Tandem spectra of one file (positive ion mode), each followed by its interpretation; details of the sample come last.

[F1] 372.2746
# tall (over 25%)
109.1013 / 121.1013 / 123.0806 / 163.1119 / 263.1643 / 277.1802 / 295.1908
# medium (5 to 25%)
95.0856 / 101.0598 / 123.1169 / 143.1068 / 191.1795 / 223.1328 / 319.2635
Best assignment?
C20H38NO5+; most likely C20H34O5 as [M+NH4]+. No structure assigned. Estimated probability 0.92. It comes off at 9.8 min.
Possible structures for C20H34O5 [M+NH4]+ (probability): CCC1OC(=O)C(C)C(O)C(C)C(O)C(C)CCC(=O)C(C)=CC1C (7%) | CCC1OC(=O)C(C)=CC(C)C(O)C(C)CCC(=O)C(C)C(O)C1C (4%) | not listed (89%)
Peak formulas, by exact mass: m/z 295.1908 C17H27O4+ | m/z 277.1802 C17H25O3+ | m/z 191.1795 C14H23+ | m/z 163.1119 C11H15O+ | m/z 143.1068 C8H15O2+ | m/z 123.1169 C9H15+ | m/z 109.1013 C8H13+ | m/z 101.0598 C5H9O2+ | m/z 95.0856 C7H11+

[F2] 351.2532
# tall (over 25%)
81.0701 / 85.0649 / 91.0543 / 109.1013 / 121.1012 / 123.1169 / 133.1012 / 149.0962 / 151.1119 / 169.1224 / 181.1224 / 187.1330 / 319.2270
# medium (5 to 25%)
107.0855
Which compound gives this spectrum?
The ion is C21H35O4+. Estimated probability 1.00. It comes off at 9.8 min.
Peak formulas, by exact mass: m/z 319.2270 C20H31O3+ | m/z 187.1330 C10H19O3+ | m/z 181.1224 C11H17O2+ | m/z 169.1224 C10H17O2+ | m/z 151.1119 C10H15O+ | m/z 149.0962 C10H13O+ | m/z 123.1169 C9H15+ | m/z 109.1013 C8H13+ | m/z 107.0855 C8H11+ | m/z 91.0543 C7H7+ | m/z 85.0649 C5H9O+ | m/z 81.0701 C6H9+

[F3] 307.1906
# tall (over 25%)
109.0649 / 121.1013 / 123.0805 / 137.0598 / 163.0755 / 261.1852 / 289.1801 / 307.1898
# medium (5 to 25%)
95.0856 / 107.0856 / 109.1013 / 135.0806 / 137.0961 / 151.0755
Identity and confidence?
The ion is C18H27O4+. Estimated probability 0.98. It comes off at 9.8 min.
Peak formulas, by exact mass: m/z 307.1898 C18H27O4+ (precursor) | m/z 289.1801 C18H25O3+ | m/z 261.1852 C17H25O2+ | m/z 163.0755 C10H11O2+ | m/z 151.0755 C9H11O2+ | m/z 137.0598 C8H9O2+ | m/z 135.0806 C9H11O+ | m/z 109.1013 C8H13+ | m/z 109.0649 C7H9O+ | m/z 107.0856 C8H11+ | m/z 95.0856 C7H11+

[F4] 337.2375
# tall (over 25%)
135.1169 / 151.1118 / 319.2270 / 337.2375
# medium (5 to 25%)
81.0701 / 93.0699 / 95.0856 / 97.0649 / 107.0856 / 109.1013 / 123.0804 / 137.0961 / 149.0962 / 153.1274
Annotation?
The ion is C20H33O4+. Estimated probability 0.99. It comes off at 9.8 min.
Peak formulas, by exact mass: m/z 337.2375 C20H33O4+ (precursor) | m/z 319.2270 C20H31O3+ | m/z 153.1274 C10H17O+ | m/z 151.1118 C10H15O+ | m/z 149.0962 C10H13O+ | m/z 135.1169 C10H15+ | m/z 109.1013 C8H13+ | m/z 107.0856 C8H11+ | m/z 97.0649 C6H9O+ | m/z 95.0856 C7H11+ | m/z 93.0699 C7H9+ | m/z 81.0701 C6H9+

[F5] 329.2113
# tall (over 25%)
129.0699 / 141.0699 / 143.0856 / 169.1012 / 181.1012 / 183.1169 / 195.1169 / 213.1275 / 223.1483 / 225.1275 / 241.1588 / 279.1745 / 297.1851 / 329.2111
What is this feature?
The ion is C21H29O3+. Estimated probability 1.00. It comes off at 9.8 min.
Peak formulas, by exact mass: m/z 329.2111 C21H29O3+ (precursor) | m/z 297.1851 C20H25O2+ | m/z 279.1745 C20H23O+ | m/z 241.1588 C17H21O+ | m/z 225.1275 C16H17O+ | m/z 223.1483 C17H19+ | m/z 213.1275 C15H17O+ | m/z 195.1169 C15H15+ | m/z 183.1169 C14H15+ | m/z 181.1012 C14H13+ | m/z 169.1012 C13H13+ | m/z 143.0856 C11H11+ | m/z 141.0699 C11H9+ | m/z 129.0699 C10H9+

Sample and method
Sample origin: Pseudo-nitzschia cuspidata
Mass spectrometer: Q Exactive
This injection: method: Q Exactive; treatment: jasmonic acid
Title: 220420 PcuspJA EnvMetabOrbi
